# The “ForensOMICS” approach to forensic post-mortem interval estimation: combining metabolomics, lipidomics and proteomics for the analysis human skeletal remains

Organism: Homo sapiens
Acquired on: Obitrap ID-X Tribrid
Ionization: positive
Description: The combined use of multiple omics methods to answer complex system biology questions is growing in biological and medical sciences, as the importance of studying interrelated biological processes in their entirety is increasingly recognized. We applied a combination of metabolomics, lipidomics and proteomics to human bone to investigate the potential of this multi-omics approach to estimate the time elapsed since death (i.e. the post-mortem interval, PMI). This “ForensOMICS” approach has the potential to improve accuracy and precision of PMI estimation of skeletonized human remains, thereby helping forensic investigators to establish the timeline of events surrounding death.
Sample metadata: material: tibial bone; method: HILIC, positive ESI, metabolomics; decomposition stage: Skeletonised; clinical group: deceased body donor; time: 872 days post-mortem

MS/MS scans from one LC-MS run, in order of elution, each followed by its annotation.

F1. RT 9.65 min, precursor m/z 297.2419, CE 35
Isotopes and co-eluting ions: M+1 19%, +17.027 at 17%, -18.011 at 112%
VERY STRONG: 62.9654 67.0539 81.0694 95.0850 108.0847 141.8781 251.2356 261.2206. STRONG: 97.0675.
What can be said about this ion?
Composition C18H33O3+; not identified further.
Assigned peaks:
- 261.2206 = C18H29O+ (loss of 2 H2O)
- 251.2356 = C17H31O+ (loss of CH2O2)
- 95.0850 = C7H11+
- 81.0694 = C6H9+
- 67.0539 = C5H7+

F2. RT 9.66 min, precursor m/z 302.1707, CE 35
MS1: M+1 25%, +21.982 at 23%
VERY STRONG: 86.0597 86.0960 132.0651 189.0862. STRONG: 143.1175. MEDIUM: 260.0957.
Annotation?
C13H24N3O5+; most likely C13H23N3O5 as [M+H]+. No structure assigned.
Assigned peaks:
- 189.0862 = C7H13N2O4+ (loss of C6H11NO)
- 143.1175 = C7H15N2O+ (loss of C6H9NO4)
- 132.0651 = C5H10NO3+ (loss of C8H14N2O2)
- 86.0960 = C5H12N+
- 86.0597 = C4H8NO+
Candidates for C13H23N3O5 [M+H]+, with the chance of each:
- 0.07 CCC(C)C(N)C(=O)NCC(=O)N1CC(O)CC1C(=O)O (in silico)
- 0.07 CC(C)CC(N)C(=O)NCC(=O)N1CC(O)CC1C(=O)O (in silico)
- 0.86 none of these

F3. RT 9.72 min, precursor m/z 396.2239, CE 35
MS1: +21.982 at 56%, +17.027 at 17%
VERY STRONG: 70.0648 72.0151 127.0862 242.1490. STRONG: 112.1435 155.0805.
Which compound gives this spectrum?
C18H30N5O5+; most likely C18H29N5O5 as [M+H]+. No structure assigned.
Assigned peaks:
- 242.1490 = C11H20N3O3+ (loss of C7H10N2O2)
- 155.0805 = C7H11N2O2+
- 127.0862 = C6H11N2O+
- 70.0648 = C4H8N+
Candidates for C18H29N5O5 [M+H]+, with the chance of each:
- 0.15 NCC(=O)N1CCCC1C(=O)N1CC(O)CC1C(=O)NCC(=O)N1CCCC1 (in silico)
- 0.85 none of these

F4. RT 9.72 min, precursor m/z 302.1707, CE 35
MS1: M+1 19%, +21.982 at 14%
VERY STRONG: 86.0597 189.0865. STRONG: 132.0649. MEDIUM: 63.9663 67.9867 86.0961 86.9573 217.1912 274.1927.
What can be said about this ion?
C13H24N3O5+; most likely C13H23N3O5 as [M+H]+. No structure assigned.
Assigned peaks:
- 189.0865 = C7H13N2O4+ (loss of C6H11NO)
- 132.0649 = C5H10NO3+ (loss of C8H14N2O2)
- 86.0961 = C5H12N+
- 86.0597 = C4H8NO+
Candidates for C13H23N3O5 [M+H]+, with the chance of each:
- 0.09 CC(C)CC(N)C(=O)N1CC(O)CC1C(=O)NCC(=O)O (in silico)
- 0.06 CCC(C)C(N)C(=O)N1CC(O)CC1C(=O)NCC(=O)O (in silico)
- 0.85 none of these

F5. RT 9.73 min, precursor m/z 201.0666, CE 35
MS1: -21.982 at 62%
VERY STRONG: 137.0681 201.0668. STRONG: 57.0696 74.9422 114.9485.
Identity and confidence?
C6H14N2NaO2S+; most likely C6H14N2O2S as [M+Na]+. No structure assigned. This ion alone may not settle the call.
Assigned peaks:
- 201.0668 = C6H14N2NaO2S+ precursor
- 137.0681 = C5H10N2NaO+ (loss of CH4OS)
- 57.0696 = C4H9+ (loss of C2H5N2NaO2S)

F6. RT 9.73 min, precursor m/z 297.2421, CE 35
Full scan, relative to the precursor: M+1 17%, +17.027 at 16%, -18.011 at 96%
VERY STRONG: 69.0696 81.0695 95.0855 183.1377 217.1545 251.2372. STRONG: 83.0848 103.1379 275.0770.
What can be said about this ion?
Composition C18H33O3+; not identified further.
Assigned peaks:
- 183.1377 = C11H19O2+ (loss of C7H14O)
- 95.0855 = C7H11+
- 83.0848 = C6H11+
- 81.0695 = C6H9+
- 69.0696 = C5H9+
Candidates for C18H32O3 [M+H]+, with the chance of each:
- 0.12 18,18-dimethyl-1,8-dioxacyclooctadec-4-en-9-one, CC1(C)CCCCCCCCC(=O)OCCC=CCCO1
- 0.88 none of these

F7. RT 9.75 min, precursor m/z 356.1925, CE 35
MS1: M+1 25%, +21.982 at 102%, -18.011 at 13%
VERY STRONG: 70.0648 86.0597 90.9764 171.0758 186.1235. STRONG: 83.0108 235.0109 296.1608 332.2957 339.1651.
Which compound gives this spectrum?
C15H26N5O5+; most likely C15H25N5O5 as [M+H]+. No structure assigned.
Assigned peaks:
- 339.1651 = C15H23N4O5+ (loss of NH3)
- 186.1235 = C8H16N3O2+ (loss of C7H10N2O3)
- 171.0758 = C7H11N2O3+ (loss of C8H15N3O2)
- 86.0597 = C4H8NO+
- 70.0648 = C4H8N+

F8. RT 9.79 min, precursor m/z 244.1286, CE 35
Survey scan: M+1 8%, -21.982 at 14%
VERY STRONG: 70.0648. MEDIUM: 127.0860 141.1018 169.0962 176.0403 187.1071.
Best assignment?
Composition C10H18N3O4+; not identified further.
Assigned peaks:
- 187.1071 = C8H15N2O3+ (loss of C2H3NO)
- 169.0962 = C8H13N2O2+ (loss of C2H5NO2)
- 141.1018 = C7H13N2O+ (loss of C3H5NO3)
- 127.0860 = C6H11N2O+ (loss of C4H7NO3)
- 70.0648 = C4H8N+ (loss of C6H10N2O4)

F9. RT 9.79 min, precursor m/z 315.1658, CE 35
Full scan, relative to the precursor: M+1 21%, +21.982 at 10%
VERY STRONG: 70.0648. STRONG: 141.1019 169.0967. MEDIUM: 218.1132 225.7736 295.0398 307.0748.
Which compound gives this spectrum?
C13H23N4O5+; most likely C13H22N4O5 as [M+H]+. No structure assigned.
Assigned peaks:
- 218.1132 = C8H16N3O4+ (loss of C5H7NO)
- 169.0967 = C8H13N2O2+ (loss of C5H10N2O3)
- 141.1019 = C7H13N2O+ (loss of C6H10N2O4)
- 70.0648 = C4H8N+

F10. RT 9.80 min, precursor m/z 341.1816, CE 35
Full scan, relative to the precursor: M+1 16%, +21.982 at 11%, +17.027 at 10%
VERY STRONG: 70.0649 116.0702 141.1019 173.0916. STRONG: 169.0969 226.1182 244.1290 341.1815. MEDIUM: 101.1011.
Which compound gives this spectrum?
C15H25N4O5+; most likely C15H24N4O5 as [M+H]+. No structure assigned. Class: Polypeptides.
Assigned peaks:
- 341.1815 = C15H25N4O5+ precursor
- 244.1290 = C10H18N3O4+ (loss of C5H7NO)
- 226.1182 = C10H16N3O3+ (loss of C5H9NO2)
- 173.0916 = C7H13N2O3+ (loss of C8H12N2O2)
- 169.0969 = C8H13N2O2+ (loss of C7H12N2O3)
- 141.1019 = C7H13N2O+
- 116.0702 = C5H10NO2+
- 70.0649 = C4H8N+
Candidates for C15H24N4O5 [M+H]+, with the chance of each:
- 0.23 CC(NC(=O)C1CCCN1)C(=O)NCC(=O)N1CCCC1C(=O)O (in silico)
- 0.77 none of these

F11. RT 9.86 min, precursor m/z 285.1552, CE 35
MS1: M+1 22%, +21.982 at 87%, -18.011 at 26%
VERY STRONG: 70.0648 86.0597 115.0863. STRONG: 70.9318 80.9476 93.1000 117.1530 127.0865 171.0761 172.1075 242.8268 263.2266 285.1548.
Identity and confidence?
C12H21N4O4+; most likely C12H20N4O4 as [M+H]+. No structure assigned.
Assigned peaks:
- 285.1548 = C12H21N4O4+ precursor
- 172.1075 = C7H14N3O2+ (loss of C5H7NO2)
- 171.0761 = C7H11N2O3+ (loss of C5H10N2O)
- 127.0865 = C6H11N2O+ (loss of C6H10N2O3)
- 115.0863 = C5H11N2O+ (loss of C7H10N2O3)
- 86.0597 = C4H8NO+ (loss of C8H13N3O3)
- 70.0648 = C4H8N+
Candidates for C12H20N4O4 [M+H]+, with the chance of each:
- 0.21 NC(=O)C1CCCN1C(=O)CNC(=O)C1CC(O)CN1 (in silico)
- 0.79 none of these

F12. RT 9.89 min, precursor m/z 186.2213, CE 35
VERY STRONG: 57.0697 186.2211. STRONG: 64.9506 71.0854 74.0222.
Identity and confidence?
Composition C12H28N+; not identified further. Class: Organonitrogen compounds.
Assigned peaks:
- 186.2211 = C12H28N+ precursor
- 71.0854 = C5H11+ (loss of C7H17N)
- 57.0697 = C4H9+ (loss of C8H19N)

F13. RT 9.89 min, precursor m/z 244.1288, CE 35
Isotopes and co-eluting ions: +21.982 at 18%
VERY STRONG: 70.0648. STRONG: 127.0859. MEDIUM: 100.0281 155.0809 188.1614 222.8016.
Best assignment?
C10H18N3O4+; most likely C10H17N3O4 as [M+H]+. No structure assigned.
Assigned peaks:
- 155.0809 = C7H11N2O2+ (loss of C3H7NO2)
- 127.0859 = C6H11N2O+ (loss of C4H7NO3)
- 70.0648 = C4H8N+ (loss of C6H10N2O4)
Candidates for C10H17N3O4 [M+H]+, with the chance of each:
- 0.21 Gly-Pro-Ala, CC(NC(=O)C1CCCN1C(=O)CN)C(=O)O
- 0.05 Pro-Ala-Gly, CC(NC(=O)C1CCCN1)C(=O)NCC(=O)O
- 0.74 none of these

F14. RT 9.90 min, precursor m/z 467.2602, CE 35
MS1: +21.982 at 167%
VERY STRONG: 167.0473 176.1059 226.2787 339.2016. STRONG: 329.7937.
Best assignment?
No annotation.

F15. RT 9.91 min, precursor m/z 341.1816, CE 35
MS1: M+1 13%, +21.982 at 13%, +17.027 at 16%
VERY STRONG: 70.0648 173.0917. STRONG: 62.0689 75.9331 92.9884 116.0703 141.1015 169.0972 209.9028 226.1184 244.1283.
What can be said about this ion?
C15H25N4O5+; most likely C15H24N4O5 as [M+H]+. No structure assigned.
Assigned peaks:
- 244.1283 = C10H18N3O4+ (loss of C5H7NO)
- 226.1184 = C10H16N3O3+ (loss of C5H9NO2)
- 173.0917 = C7H13N2O3+ (loss of C8H12N2O2)
- 169.0972 = C8H13N2O2+ (loss of C7H12N2O3)
- 141.1015 = C7H13N2O+
- 116.0703 = C5H10NO2+
- 70.0648 = C4H8N+
Candidates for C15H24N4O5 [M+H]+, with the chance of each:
- 0.23 CC(NC(=O)C1CCCN1)C(=O)NCC(=O)N1CCCC1C(=O)O (in silico)
- 0.77 none of these

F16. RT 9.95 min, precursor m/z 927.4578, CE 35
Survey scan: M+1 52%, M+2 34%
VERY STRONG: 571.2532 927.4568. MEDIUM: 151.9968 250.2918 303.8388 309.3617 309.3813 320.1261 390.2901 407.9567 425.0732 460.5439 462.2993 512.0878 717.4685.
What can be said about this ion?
Unknown.

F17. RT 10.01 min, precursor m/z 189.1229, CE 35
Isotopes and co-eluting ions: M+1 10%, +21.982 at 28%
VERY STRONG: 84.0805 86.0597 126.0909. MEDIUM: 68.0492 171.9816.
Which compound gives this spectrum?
C8H17N2O3+; most likely C8H16N2O3 as [M+H]+. No structure assigned.
Assigned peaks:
- 126.0909 = C7H12NO+ (loss of CH5NO2)
- 86.0597 = C4H8NO+ (loss of C4H9NO2)
- 84.0805 = C5H10N+ (loss of C3H7NO3)
- 68.0492 = C4H6N+ (loss of C4H11NO3)
Candidates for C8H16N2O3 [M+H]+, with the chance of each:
- 0.28 N-alpha-acetyllysine, CC(=O)NC(CCCCN)C(=O)O
- 0.72 none of these

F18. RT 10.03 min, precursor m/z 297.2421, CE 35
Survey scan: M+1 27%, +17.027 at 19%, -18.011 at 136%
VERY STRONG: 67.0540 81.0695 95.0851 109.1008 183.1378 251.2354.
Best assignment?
Composition C18H33O3+; not identified further.
Assigned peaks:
- 251.2354 = C17H31O+ (loss of CH2O2)
- 183.1378 = C11H19O2+ (loss of C7H14O)
- 109.1008 = C8H13+ (loss of C10H20O3)
- 95.0851 = C7H11+
- 81.0695 = C6H9+
- 67.0540 = C5H7+

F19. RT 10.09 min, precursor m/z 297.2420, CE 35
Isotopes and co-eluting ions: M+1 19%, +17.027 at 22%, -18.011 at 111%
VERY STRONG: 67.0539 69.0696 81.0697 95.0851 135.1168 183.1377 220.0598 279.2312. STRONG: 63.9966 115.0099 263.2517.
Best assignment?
Composition C18H33O3+; not identified further.
Assigned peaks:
- 279.2312 = C18H31O2+ (loss of H2O)
- 183.1377 = C11H19O2+ (loss of C7H14O)
- 135.1168 = C10H15+ (loss of C8H18O3)
- 95.0851 = C7H11+
- 81.0697 = C6H9+
- 69.0696 = C5H9+
- 67.0539 = C5H7+

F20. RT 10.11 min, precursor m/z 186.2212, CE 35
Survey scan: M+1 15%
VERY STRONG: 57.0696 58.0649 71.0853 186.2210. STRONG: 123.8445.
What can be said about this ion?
Composition C12H28N+; not identified further. Class: Organonitrogen compounds.
Assigned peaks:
- 186.2210 = C12H28N+ precursor
- 71.0853 = C5H11+ (loss of C7H17N)
- 58.0649 = C3H8N+ (loss of C9H20)
- 57.0696 = C4H9+ (loss of C8H19N)

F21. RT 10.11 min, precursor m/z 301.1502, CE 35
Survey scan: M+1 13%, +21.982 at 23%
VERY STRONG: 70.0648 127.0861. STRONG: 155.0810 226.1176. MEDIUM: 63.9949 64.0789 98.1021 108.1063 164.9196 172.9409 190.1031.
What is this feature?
C12H21N4O5+; most likely C12H20N4O5 as [M+H]+. No structure assigned.
Assigned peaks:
- 226.1176 = C10H16N3O3+ (loss of C2H5NO2)
- 155.0810 = C7H11N2O2+ (loss of C5H10N2O3)
- 127.0861 = C6H11N2O+ (loss of C6H10N2O4)
- 70.0648 = C4H8N+
Candidates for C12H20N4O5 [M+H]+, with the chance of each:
- 0.14 CC(NC(=O)C1CCCN1C(=O)CN)C(=O)NCC(=O)O (in silico)
- 0.86 none of these

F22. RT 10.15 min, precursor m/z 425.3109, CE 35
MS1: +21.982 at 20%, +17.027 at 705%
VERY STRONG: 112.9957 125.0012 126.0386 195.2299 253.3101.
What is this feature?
Unknown.
